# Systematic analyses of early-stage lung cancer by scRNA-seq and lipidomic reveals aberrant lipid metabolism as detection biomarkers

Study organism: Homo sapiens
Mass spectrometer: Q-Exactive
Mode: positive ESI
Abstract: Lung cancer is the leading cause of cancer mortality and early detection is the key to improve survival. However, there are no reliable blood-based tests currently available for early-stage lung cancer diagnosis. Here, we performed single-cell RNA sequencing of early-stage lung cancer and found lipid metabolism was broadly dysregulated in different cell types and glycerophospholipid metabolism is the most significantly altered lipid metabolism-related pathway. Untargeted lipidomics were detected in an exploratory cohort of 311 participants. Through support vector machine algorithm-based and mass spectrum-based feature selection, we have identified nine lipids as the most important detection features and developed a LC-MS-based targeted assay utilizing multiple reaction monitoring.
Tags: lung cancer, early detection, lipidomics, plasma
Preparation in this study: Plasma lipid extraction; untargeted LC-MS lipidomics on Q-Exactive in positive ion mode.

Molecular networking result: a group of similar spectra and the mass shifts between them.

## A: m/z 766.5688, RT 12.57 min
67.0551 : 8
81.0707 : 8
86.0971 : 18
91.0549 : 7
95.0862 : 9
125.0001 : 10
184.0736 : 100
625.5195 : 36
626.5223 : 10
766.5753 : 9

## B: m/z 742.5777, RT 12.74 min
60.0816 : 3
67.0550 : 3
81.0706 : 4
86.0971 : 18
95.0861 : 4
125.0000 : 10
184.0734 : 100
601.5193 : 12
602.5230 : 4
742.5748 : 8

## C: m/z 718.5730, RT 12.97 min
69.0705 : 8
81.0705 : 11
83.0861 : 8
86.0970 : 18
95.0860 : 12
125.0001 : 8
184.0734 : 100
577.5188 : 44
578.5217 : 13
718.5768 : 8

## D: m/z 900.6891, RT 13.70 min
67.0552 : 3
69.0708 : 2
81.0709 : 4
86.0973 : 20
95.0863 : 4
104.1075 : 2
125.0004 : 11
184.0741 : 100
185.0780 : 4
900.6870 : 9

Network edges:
D vs B: delta m/z 158.1115, +C12H14
B vs C: delta m/z 24.0047, +C2
A vs C: delta m/z 47.9958, +C4

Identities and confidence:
B: Level 3: PC O-34:3 | C42H80NO7P | [M+H]+.
D: The ion is C54H95NO7P+. Class: Glycerophospholipids. Confidence 0.93.
C: Level 3: PC O-32:1 | C40H80NO7P | [M+H]+.
A: The ion is C44H81NO7P+. Class: Glycerophospholipids.
